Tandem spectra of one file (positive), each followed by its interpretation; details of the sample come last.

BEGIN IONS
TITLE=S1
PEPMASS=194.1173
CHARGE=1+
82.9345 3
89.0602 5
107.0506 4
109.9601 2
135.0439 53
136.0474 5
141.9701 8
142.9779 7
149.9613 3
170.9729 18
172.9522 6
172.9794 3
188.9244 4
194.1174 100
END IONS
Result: Composition C11H16NO2+; not identified further. Observed at 8.5 min.

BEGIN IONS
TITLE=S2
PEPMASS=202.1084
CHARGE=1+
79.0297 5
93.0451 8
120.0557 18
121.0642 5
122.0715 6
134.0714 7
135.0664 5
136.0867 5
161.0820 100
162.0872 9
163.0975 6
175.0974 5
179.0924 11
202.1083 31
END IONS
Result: Fragments: 161.0820 C8H9N4+, 120.0557 C6H6N3+. Composition C10H12N5+; not identified further. Observed at 7.6 min.

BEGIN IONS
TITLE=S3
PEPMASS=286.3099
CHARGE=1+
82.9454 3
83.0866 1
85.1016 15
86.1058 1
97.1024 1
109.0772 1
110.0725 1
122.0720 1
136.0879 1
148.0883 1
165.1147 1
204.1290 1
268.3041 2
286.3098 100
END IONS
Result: Peaks explained: 85.1016 C6H13+, 83.0866 C6H11+. Composition C18H40NO+; not identified further. Observed at 7.6 min.

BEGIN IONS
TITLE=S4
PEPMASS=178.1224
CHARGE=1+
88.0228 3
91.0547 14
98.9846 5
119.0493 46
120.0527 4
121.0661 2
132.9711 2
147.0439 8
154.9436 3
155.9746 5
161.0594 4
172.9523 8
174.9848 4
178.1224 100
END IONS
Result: Composition C11H16NO+; not identified further. Observed at 8.6 min.

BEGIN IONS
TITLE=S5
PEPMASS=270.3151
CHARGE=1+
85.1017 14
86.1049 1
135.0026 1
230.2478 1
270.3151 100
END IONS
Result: Composition C18H40N+; not identified further. Observed at 7.7 min.

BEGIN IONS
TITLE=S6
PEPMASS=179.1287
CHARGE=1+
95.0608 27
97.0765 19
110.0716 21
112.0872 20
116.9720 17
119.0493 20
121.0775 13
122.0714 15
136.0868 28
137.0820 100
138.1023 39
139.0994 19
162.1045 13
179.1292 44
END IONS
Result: Peaks explained: 138.1023 C7H12N3+, 137.0820 C6H9N4+, 136.0868 C7H10N3+, 95.0608 C5H7N2+. Composition C9H15N4+; not identified further. Observed at 7.7 min.

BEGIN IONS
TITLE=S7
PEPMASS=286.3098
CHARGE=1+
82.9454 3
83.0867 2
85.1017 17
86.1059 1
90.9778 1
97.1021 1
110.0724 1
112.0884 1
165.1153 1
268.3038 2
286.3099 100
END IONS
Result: Main product ions: 97.1021 C7H13+, 85.1017 C6H13+, 83.0867 C6H11+. Composition C18H40NO+; not identified further. Observed at 7.7 min.

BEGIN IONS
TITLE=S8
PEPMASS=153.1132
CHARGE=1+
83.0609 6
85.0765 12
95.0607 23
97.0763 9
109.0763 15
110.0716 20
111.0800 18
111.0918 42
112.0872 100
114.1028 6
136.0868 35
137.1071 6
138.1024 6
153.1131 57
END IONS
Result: Fragment formulas: 136.0868 C7H10N3+, 112.0872 C5H10N3+, 111.0918 C6H11N2+, 95.0607 C5H7N2+. Composition C7H13N4+; not identified further. Observed at 7.6 min.

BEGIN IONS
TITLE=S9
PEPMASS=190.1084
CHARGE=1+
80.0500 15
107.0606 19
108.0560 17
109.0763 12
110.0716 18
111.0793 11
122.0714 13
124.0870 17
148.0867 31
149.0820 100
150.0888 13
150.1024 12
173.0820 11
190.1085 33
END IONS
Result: Main product ions: 149.0820 C7H9N4+, 148.0867 C8H10N3+, 124.0870 C6H10N3+, 110.0716 C5H8N3+, 108.0560 C5H6N3+, 107.0606 C6H7N2+. Composition C9H12N5+; not identified further. Observed at 7.5 min.

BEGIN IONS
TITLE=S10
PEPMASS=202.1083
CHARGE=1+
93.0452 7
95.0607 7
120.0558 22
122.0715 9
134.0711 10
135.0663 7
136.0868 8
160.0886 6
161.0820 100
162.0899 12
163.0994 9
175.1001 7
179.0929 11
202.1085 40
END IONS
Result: Peaks explained: 161.0820 C8H9N4+, 120.0558 C6H6N3+. Composition C10H12N5+; not identified further. Observed at 7.7 min.

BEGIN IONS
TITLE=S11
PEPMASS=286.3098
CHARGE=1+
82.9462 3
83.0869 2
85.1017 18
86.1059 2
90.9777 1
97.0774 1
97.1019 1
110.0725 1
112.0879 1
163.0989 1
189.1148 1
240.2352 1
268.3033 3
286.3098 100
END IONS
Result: Fragment formulas: 97.1019 C7H13+, 85.1017 C6H13+. Composition C18H40NO+; not identified further. Observed at 7.5 min.

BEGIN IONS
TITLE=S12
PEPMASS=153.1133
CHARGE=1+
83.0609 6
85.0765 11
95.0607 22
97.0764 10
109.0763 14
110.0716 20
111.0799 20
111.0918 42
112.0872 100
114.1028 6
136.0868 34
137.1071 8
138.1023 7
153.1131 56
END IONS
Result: Main product ions: 136.0868 C7H10N3+, 112.0872 C5H10N3+, 111.0918 C6H11N2+, 95.0607 C5H7N2+. Composition C7H13N4+; not identified further. Observed at 7.5 min.

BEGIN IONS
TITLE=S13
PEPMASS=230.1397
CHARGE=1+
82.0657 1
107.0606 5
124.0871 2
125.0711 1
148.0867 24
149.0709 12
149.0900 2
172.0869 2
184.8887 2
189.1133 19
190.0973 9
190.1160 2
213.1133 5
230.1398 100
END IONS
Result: Composition C12H16N5+; not identified further. Observed at 7.8 min.

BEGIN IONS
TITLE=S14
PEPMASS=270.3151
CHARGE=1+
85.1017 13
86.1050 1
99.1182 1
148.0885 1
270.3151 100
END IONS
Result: Composition C18H40N+; not identified further. Likely class: Organonitrogen compounds. Observed at 7.5 min.

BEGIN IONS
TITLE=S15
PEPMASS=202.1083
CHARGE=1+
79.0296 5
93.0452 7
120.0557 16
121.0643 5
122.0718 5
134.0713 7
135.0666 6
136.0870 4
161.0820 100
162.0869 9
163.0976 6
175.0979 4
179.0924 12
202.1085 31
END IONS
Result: Main product ions: 161.0820 C8H9N4+, 134.0713 C7H8N3+, 120.0557 C6H6N3+. Composition C10H12N5+; not identified further. Observed at 7.5 min.

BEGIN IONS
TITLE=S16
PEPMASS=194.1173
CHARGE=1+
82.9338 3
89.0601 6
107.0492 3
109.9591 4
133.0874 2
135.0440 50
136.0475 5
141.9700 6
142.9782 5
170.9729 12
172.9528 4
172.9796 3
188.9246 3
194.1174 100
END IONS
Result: Peaks explained: 135.0440 C8H7O2+, 107.0492 C7H7O+. Composition C11H16NO2+; not identified further. Observed at 8.9 min.

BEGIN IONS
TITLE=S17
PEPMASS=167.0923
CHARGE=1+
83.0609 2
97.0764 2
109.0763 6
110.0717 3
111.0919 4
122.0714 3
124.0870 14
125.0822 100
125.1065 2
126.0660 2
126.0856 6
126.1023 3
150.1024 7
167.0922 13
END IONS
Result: Peaks explained: 125.0822 C5H9N4+, 124.0870 C6H10N3+. Ion C7H11N4O+, likely [M+H]+ of C7H10N4O; structure open. Observed at 7.7 min.
Chance of each structure for C7H10N4O [M+H]+: CC(=O)Nc1nc(C)nc(C)n1 (in silico) (6%); CC(=O)Nc1nnc(C)c(C)n1 (in silico) (5%); N-[6-(methylamino)pyrimidin-4-yl]acetamide, CNc1cc(NC(C)=O)ncn1 (4%); none of these (85%)

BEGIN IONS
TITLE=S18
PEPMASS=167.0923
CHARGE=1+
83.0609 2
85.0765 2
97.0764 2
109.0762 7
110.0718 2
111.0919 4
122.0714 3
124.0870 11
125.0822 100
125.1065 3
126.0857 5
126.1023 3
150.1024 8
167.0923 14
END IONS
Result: Assigned ions: 125.0822 C5H9N4+, 124.0870 C6H10N3+, 111.0919 C6H11N2+, 109.0762 C6H9N2+. Ion C7H11N4O+, likely [M+H]+ of C7H10N4O; structure open. Likely class: Organonitrogen compounds. Observed at 7.6 min.
Chance of each structure for C7H10N4O [M+H]+: CC(=O)Nc1nc(C)nc(C)n1 (in silico) (6%); CC(=O)Nc1nnc(C)c(C)n1 (in silico) (5%); N-[6-(methylamino)pyrimidin-4-yl]acetamide, CNc1cc(NC(C)=O)ncn1 (4%); none of these (85%)

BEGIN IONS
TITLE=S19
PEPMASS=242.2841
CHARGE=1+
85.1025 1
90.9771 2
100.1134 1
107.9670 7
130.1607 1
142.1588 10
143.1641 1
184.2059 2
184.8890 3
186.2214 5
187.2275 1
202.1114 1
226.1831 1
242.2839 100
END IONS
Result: Fragments: 186.2214 C12H28N+, 184.2059 C12H26N+, 142.1588 C9H20N+. Composition C16H36N+; not identified further. Observed at 7.7 min.

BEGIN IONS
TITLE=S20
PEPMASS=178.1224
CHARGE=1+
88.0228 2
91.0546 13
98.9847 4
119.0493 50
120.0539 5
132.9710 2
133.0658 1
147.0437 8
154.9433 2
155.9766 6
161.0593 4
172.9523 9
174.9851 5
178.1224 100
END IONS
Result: Fragment formulas: 119.0493 C8H7O+, 91.0546 C7H7+. Composition C11H16NO+; not identified further. Observed at 8.7 min.

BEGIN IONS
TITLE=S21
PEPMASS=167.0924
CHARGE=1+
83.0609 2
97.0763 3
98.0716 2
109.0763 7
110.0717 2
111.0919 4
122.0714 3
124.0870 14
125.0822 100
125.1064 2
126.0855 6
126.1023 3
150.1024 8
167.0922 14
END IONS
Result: Assigned ions: 125.0822 C5H9N4+, 124.0870 C6H10N3+. Ion C7H11N4O+, likely [M+H]+ of C7H10N4O; structure open. Observed at 7.5 min.
Chance of each structure for C7H10N4O [M+H]+: CC(=O)Nc1nc(C)nc(C)n1 (in silico) (6%); CC(=O)Nc1nnc(C)c(C)n1 (in silico) (5%); N-[6-(methylamino)pyrimidin-4-yl]acetamide, CNc1cc(NC(C)=O)ncn1 (4%); none of these (85%)

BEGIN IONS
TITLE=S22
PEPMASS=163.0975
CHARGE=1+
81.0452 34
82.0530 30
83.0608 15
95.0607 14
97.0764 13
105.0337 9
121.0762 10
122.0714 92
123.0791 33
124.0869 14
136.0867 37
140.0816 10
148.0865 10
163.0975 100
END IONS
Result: Assigned ions: 136.0867 C7H10N3+, 124.0869 C6H10N3+, 122.0714 C6H8N3+, 95.0607 C5H7N2+, 83.0608 C4H7N2+, 81.0452 C4H5N2+. Composition C8H11N4+; not identified further. Observed at 7.7 min.

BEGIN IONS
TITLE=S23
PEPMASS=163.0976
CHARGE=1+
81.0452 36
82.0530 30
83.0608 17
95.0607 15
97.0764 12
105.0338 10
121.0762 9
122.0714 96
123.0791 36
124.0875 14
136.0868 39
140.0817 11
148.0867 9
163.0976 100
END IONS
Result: Fragments: 136.0868 C7H10N3+, 124.0875 C6H10N3+, 122.0714 C6H8N3+, 95.0607 C5H7N2+, 83.0608 C4H7N2+, 81.0452 C4H5N2+. Composition C8H11N4+; not identified further. Observed at 7.6 min.

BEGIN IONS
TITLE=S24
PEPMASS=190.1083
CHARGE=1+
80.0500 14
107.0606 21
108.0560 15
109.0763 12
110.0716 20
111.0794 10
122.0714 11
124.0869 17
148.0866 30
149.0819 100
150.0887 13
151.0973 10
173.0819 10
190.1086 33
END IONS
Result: Assigned ions: 149.0819 C7H9N4+, 148.0866 C8H10N3+, 107.0606 C6H7N2+. Composition C9H12N5+; not identified further. Observed at 7.6 min.

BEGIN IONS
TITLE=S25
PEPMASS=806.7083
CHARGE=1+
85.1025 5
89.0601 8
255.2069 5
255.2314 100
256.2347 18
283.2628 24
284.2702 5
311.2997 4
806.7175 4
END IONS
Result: No confident match or formula. Observed at 7.6 min.

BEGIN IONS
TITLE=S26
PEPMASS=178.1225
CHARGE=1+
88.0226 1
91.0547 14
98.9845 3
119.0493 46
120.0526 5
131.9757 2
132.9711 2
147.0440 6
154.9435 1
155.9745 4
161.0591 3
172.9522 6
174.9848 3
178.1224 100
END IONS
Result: Fragment formulas: 119.0493 C8H7O+, 91.0547 C7H7+. Composition C11H16NO+; not identified further. Observed at 8.7 min.

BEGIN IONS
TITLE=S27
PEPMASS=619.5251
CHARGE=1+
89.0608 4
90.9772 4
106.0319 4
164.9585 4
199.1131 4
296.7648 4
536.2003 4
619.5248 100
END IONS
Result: Unknown. Observed at 7.5 min.

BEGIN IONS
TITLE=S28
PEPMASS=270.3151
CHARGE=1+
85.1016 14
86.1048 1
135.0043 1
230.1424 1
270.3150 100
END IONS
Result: Composition C18H40N+; not identified further. Observed at 7.6 min.

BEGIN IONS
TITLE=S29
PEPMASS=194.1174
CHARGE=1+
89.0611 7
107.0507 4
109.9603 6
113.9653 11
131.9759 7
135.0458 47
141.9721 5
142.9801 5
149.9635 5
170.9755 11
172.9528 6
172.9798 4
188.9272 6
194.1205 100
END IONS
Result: No confident match or formula. Observed at 8.1 min.

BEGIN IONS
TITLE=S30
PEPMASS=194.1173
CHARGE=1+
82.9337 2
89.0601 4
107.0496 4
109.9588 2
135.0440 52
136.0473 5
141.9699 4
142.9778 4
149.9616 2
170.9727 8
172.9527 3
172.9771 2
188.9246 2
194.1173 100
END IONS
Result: Main product ions: 135.0440 C8H7O2+, 107.0496 C7H7O+. Composition C11H16NO2+; not identified further. Observed at 8.6 min.

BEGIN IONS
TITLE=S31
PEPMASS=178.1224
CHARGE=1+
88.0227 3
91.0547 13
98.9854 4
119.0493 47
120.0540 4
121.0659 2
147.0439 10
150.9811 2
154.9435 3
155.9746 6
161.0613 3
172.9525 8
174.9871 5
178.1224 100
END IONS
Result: Main product ions: 121.0659 C8H9O+, 119.0493 C8H7O+, 91.0547 C7H7+. Composition C11H16NO+; not identified further. Observed at 8.9 min.

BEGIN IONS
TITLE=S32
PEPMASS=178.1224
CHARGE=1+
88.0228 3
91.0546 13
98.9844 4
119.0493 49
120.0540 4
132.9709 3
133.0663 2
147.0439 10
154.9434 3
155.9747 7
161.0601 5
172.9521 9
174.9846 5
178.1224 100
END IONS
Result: Fragment formulas: 119.0493 C8H7O+, 91.0546 C7H7+. Composition C11H16NO+; not identified further. Observed at 8.8 min.

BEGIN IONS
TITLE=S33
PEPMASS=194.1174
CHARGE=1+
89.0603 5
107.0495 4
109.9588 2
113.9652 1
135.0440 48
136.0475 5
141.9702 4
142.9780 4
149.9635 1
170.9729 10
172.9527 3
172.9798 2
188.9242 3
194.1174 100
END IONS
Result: Assigned ions: 135.0440 C8H7O2+, 107.0495 C7H7O+. Composition C11H16NO2+; not identified further. Observed at 8.7 min.

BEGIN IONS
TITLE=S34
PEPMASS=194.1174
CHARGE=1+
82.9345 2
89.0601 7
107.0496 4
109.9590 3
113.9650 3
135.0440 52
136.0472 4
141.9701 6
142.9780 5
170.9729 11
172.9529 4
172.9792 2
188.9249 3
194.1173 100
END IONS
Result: Assigned ions: 135.0440 C8H7O2+, 107.0496 C7H7O+. Composition C11H16NO2+; not identified further. Observed at 8.9 min.

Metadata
MS platform: Orbitrap (Q-Exactive)
Study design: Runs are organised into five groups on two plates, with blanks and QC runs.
Sample metadata: run type: blank
